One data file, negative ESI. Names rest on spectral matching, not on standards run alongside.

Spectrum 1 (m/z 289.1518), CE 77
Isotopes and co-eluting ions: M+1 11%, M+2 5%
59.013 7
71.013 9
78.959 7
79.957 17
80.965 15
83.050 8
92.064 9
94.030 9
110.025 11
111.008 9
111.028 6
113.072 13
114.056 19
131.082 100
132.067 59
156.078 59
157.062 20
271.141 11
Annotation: Composition C11H21N4O5-; not identified further. Estimated probability 0.90. Elutes at 16.9 min.
Peak assignments: 59.013: C2H3O2- | 71.013: C3H3O2- | 83.050: C5H7O- | 94.030: C5H4NO- | 110.025: C5H4NO2- | 111.008: C5H3O3- | 113.072: C5H9N2O- | 114.056: C5H8NO2- | 131.082: C5H11N2O2- | 132.067: C5H10NO3- | 156.078: C6H10N3O2- | 157.062: C6H9N2O3- | 271.141: C11H19N4O4- (loss of H2O)

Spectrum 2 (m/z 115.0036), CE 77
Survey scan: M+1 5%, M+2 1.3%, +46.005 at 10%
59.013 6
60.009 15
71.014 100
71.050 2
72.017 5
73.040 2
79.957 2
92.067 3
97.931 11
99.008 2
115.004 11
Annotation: Composition C4H3O4-; not identified further. Another ion of the same compound would help confirm this. Estimated probability 0.98. Elutes at 16.6 min.
Peak assignments: 59.013: C2H3O2- (loss of C2O2) | 71.014: C3H3O2- (loss of CO2) | 115.004: C4H3O4- precursor

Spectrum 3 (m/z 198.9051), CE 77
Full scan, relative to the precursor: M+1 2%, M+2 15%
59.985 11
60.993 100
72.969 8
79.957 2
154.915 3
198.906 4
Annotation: No annotation. Elutes at 16.9 min.

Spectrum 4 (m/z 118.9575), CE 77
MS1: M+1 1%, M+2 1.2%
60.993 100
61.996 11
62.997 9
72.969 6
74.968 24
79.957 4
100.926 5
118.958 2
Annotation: No annotation. Elutes at 17.1 min.

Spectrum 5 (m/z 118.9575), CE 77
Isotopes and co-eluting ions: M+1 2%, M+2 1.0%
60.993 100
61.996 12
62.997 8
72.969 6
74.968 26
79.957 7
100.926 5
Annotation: No annotation. Elutes at 16.7 min.

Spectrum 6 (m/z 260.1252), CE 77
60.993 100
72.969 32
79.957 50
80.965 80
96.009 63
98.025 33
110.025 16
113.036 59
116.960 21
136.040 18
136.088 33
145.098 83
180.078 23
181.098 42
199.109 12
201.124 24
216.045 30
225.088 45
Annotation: C10H18N3O5-; most likely C10H19N3O5 as [M-H]-. No structure assigned. Estimated probability 0.98. Elutes at 16.6 min.
Chance of each structure for C10H19N3O5 [M-H]-: NC(CCCCNC(=O)C(N)CC(=O)O)C(=O)O 0.11 | N6-beta-Aspartyllysine, NC(CCCCNC(=O)CC(N)C(=O)O)C(=O)O 0.03 | other 0.86
Peak assignments: 60.993: CHO3- | 96.009: C4H2NO2- | 98.025: C4H4NO2- | 110.025: C5H4NO2- | 113.036: C4H5N2O2- | 136.040: C7H6NO2- | 136.088: C7H10N3- | 145.098: C6H13N2O2- | 180.078: C8H10N3O2- (loss of C2H8O3) | 181.098: C9H13N2O2- (loss of CH5NO3) | 199.109: C9H15N2O3- (loss of CH3NO2) | 201.124: C9H17N2O3- (loss of CHNO2) | 225.088: C10H13N2O4- (loss of H2O + NH3)

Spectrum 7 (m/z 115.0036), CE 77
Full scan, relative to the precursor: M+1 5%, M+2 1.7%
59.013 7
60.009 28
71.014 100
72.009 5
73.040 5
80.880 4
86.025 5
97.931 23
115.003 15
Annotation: Composition C4H3O4-; not identified further. Another ion of the same compound would help confirm this. Estimated probability 0.92. Elutes at 16.9 min.
Peak assignments: 59.013: C2H3O2- (loss of C2O2) | 71.014: C3H3O2- (loss of CO2) | 115.003: C4H3O4- precursor

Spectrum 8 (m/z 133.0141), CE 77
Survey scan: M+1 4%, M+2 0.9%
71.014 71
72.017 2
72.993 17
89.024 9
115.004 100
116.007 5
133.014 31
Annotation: Composition C4H5O5-; not identified further. Likely class: Hydroxy acids and derivatives. Estimated probability 1.00. Elutes at 16.7 min.
Peak assignments: 71.014: C3H3O2- (loss of CH2O3) | 72.993: C2HO3- (loss of C2H4O2) | 89.024: C3H5O3- (loss of CO2) | 115.004: C4H3O4- (loss of H2O) | 133.014: C4H5O5- precursor

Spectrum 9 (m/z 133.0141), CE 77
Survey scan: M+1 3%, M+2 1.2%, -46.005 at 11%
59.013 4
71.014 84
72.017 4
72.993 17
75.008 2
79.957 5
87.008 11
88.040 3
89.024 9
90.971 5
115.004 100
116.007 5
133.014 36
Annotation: Level 2: Malic acid | C4H6O5 | [M-H]- | C(C(=O)O)C(O)C(=O)O. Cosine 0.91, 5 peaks. Elutes at 17.0 min.
Peak assignments: 71.014: C3H3O2- (loss of CH2O3) | 72.993: C2HO3- (loss of C2H4O2) | 87.008: C3H3O3- (loss of CH2O2) | 89.024: C3H5O3- (loss of CO2) | 115.004: C4H3O4- (loss of H2O) | 133.014: C4H5O5- precursor

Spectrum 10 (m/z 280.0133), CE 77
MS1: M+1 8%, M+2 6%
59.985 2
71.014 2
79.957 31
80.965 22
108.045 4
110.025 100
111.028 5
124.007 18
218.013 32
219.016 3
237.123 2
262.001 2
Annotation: Tentative composition C8H10NO8S-. Estimated probability 0.87. Elutes at 16.6 min.
Chance of each structure for C8H11NO8S [M-H]-: O=C(O)CC(=O)C(=O)CC(=O)NCCS(=O)(=O)O (in silico) 0.10 | other 0.90
Peak assignments: 80.965: HO3S- | 110.025: C5H4NO2- | 124.007: C2H6NO3S- | 218.013: C7H8NO5S- (loss of CH2O3)

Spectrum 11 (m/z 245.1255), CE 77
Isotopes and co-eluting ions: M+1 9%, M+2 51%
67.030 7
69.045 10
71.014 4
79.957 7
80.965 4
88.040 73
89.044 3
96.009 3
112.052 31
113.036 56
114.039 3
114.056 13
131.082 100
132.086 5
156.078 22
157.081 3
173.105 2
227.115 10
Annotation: Composition C9H17N4O4-; not identified further. Estimated probability 1.00. Elutes at 17.0 min.
Peak assignments: 67.030: C3H3N2- | 69.045: C3H5N2- | 71.014: C3H3O2- | 88.040: C3H6NO2- | 112.052: C4H6N3O- | 113.036: C4H5N2O2- | 114.056: C5H8NO2- | 131.082: C5H11N2O2- | 156.078: C6H10N3O2- (loss of C3H7NO2) | 227.115: C9H15N4O3- (loss of H2O)

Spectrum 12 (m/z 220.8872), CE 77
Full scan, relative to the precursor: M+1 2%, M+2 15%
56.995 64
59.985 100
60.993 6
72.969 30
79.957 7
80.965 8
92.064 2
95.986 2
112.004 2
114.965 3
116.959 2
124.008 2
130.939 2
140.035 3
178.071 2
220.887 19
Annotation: Unknown. Elutes at 16.9 min.

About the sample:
Source given for the study: Mus musculus
Instrument: Thermo Q Exactive Orbitrap
This injection: material: Feces; chromatography: HILIC; Merck SeQuant ZIC-pHILIC (150 x 2.1mm,5um)
Study: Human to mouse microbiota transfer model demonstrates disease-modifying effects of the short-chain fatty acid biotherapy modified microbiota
